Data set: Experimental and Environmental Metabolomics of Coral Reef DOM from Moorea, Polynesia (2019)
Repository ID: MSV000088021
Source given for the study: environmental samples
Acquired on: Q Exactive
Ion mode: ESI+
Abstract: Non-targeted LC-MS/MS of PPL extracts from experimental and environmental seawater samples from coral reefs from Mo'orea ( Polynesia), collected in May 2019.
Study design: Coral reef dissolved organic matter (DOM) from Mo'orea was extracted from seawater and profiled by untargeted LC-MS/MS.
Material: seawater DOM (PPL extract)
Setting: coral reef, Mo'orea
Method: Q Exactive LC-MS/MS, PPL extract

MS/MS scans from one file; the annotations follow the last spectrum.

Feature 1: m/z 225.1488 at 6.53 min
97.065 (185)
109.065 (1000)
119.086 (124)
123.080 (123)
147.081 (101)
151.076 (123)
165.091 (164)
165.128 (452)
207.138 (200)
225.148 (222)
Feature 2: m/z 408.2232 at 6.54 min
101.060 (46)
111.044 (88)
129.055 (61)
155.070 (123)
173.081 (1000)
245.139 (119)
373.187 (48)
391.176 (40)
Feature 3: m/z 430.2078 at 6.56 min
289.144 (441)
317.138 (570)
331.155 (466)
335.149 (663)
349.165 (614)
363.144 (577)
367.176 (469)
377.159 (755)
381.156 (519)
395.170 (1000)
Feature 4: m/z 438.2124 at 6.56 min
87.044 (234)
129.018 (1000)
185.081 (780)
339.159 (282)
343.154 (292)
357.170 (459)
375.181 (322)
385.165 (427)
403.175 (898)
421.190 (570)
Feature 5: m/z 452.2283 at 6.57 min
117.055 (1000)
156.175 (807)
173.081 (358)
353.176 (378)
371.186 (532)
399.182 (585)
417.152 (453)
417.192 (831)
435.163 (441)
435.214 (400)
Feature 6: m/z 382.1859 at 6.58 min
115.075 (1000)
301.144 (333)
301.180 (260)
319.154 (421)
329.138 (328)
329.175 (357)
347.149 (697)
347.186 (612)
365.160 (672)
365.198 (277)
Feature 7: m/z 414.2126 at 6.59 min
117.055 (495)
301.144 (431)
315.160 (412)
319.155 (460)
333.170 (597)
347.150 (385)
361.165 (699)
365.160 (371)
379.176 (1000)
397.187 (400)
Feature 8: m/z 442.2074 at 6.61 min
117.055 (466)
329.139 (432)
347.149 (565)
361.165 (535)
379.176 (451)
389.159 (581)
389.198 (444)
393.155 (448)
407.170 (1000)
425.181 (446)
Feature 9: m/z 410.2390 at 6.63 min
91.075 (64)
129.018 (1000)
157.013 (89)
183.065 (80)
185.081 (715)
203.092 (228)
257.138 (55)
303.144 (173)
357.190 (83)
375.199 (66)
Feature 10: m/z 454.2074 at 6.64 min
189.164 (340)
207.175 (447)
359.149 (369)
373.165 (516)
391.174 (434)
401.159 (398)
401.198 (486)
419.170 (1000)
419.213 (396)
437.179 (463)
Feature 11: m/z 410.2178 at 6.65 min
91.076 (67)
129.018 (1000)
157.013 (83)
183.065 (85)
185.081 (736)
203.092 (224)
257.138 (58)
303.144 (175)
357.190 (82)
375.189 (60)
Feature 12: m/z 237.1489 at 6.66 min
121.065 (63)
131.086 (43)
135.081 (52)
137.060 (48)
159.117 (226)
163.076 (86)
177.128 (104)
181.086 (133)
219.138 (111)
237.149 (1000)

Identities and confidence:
1 (225.1488): Ion C13H21O3+, likely [M+H]+ of C13H20O3; structure open.
Peaks: 225.148 = C13H21O3+ precursor | 207.138 = C13H19O2+ loss of H2O | 165.128 = C11H17O+ loss of C2H4O2 | 165.091 = C10H13O2+ loss of C3H8O | 151.076 = C9H11O2+ loss of C4H10O | 147.081 = C10H11O+ loss of C3H10O2 | 123.080 = C8H11O+ | 119.086 = C9H11+ | 109.065 = C7H9O+ | 97.065 = C6H9O+
2 (408.2232): Ion C18H34NO9+, likely [M+NH4]+ of C18H30O9; structure open. (p = 0.97).
Candidates for C18H30O9 [M+NH4]+, with the chance of each: O=C(O)CCCCC(=O)OCCCCOC(=O)CCCCC(=O)OCCO (in silico) (13%) | not listed (87%)
Peaks: 373.187 = C18H29O8+ loss of H2O + NH3 | 245.139 = C12H21O5+ | 173.081 = C8H13O4+ | 155.070 = C8H11O3+ | 129.055 = C6H9O3+ | 111.044 = C6H7O2+ | 101.060 = C5H9O2+
3 (430.2078): Ion C20H32NO9+, likely [M+NH4]+ of C20H28O9; structure open.
Peaks: 395.170 = C20H27O8+ loss of H2O + NH3 | 381.156 = C19H25O8+ loss of CH7NO | 377.159 = C20H25O7+ loss of 2 H2O + NH3 | 367.176 = C19H27O7+ loss of CH5NO2 | 363.144 = C19H23O7+ loss of CH9NO2 | 349.165 = C19H25O6+ loss of CH7NO3 | 335.149 = C18H23O6+ loss of C2H9NO3 | 331.155 = C19H23O5+ loss of CH9NO4 | 317.138 = C18H21O5+ | 289.144 = C17H21O4+
4 (438.2124): Ion C22H32NO8+, likely [M+NH4]+ of C22H28O8; structure open.
Peaks: 403.175 = C22H27O7+ loss of H2O + NH3 | 385.165 = C22H25O6+ loss of 2 H2O + NH3 | 375.181 = C21H27O6+ loss of CH5NO2 | 357.170 = C21H25O5+ loss of CH7NO3 | 343.154 = C20H23O5+ loss of C2H9NO3 | 339.159 = C21H23O4+ loss of CH9NO4 | 185.081 = C9H13O4+ | 129.018 = C5H5O4+ | 87.044 = C4H7O2+
5 (452.2283): Ion formula C23H34NO8+; adduct and structure open. (p = 0.91).
Peaks: 417.192 = C23H29O7+ loss of H2O + NH3 | 399.182 = C23H27O6+ loss of 2 H2O + NH3 | 371.186 = C22H27O5+ loss of CH7NO3 | 353.176 = C22H25O4+ loss of CH9NO4 | 173.081 = C8H13O4+ | 156.175 = C10H22N+ | 117.055 = C5H9O3+
6 (382.1859): Ion C19H28NO7+, likely [M+NH4]+ of C19H24O7; structure open.
Peaks: 365.160 = C19H25O7+ loss of NH3 | 347.149 = C19H23O6+ loss of H2O + NH3 | 329.138 = C19H21O5+ loss of 2 H2O + NH3 | 319.154 = C18H23O5+ loss of CH5NO2 | 301.144 = C18H21O4+ loss of CH7NO3 | 115.075 = C6H11O2+
7 (414.2126): Ion C20H32NO8+, likely [M+NH4]+ of C20H28O8; structure open.
Peaks: 397.187 = C20H29O8+ loss of NH3 | 379.176 = C20H27O7+ loss of H2O + NH3 | 365.160 = C19H25O7+ loss of CH7NO | 361.165 = C20H25O6+ loss of 2 H2O + NH3 | 347.150 = C19H23O6+ loss of CH9NO2 | 333.170 = C19H25O5+ loss of CH7NO3 | 319.155 = C18H23O5+ loss of C2H9NO3 | 315.160 = C19H23O4+ loss of CH9NO4 | 301.144 = C18H21O4+ | 117.055 = C5H9O3+
8 (442.2074): Ion C21H32NO9+, likely [M+NH4]+ of C21H28O9; structure open.
Peaks: 425.181 = C21H29O9+ loss of NH3 | 407.170 = C21H27O8+ loss of H2O + NH3 | 393.155 = C20H25O8+ loss of CH7NO | 389.159 = C21H25O7+ loss of 2 H2O + NH3 | 379.176 = C20H27O7+ loss of CH5NO2 | 361.165 = C20H25O6+ loss of CH7NO3 | 347.149 = C19H23O6+ loss of C2H9NO3 | 329.139 = C19H21O5+ | 117.055 = C5H9O3+
9 (410.2390): Ion C18H36NO9+, likely [M+NH4]+ of C18H32O9; structure open. Likely class: Carboxylic acids and derivatives.
Peaks: 357.190 = C18H29O7+ loss of 2 H2O + NH3 | 203.092 = C9H15O5+ | 185.081 = C9H13O4+ | 183.065 = C9H11O4+ | 157.013 = C6H5O5+ | 129.018 = C5H5O4+ | 91.075 = C4H11O2+
10 (454.2074): Ion C22H32NO9+, likely [M+NH4]+ of C22H28O9; structure open.
Peaks: 419.170 = C22H27O8+ loss of H2O + NH3 | 401.159 = C22H25O7+ loss of 2 H2O + NH3 | 373.165 = C21H25O6+ loss of CH7NO3 | 359.149 = C20H23O6+ loss of C2H9NO3 | 207.175 = C14H23O+ | 189.164 = C14H21+
11 (410.2178): Ion formula C21H32NO7+; adduct and structure open. Another ion of the same compound would help confirm this.
Peaks: 357.190 = C18H29O7+ loss of C3H3N | 303.144 = C14H23O7+ | 257.138 = C13H21O5+ | 203.092 = C9H15O5+ | 185.081 = C9H13O4+ | 183.065 = C9H11O4+ | 157.013 = C6H5O5+ | 129.018 = C5H5O4+ | 91.076 = C4H11O2+
12 (237.1489): Ion C14H21O3+, likely [M+H]+ of C14H20O3; structure open. (p = 0.90).
Peaks: 237.149 = C14H21O3+ precursor | 219.138 = C14H19O2+ loss of H2O | 181.086 = C10H13O3+ loss of C4H8 | 177.128 = C12H17O+ loss of C2H4O2 | 163.076 = C10H11O2+ loss of C4H10O | 159.117 = C12H15+ loss of C2H6O3 | 137.060 = C8H9O2+ | 135.081 = C9H11O+ | 131.086 = C10H11+ | 121.065 = C8H9O+
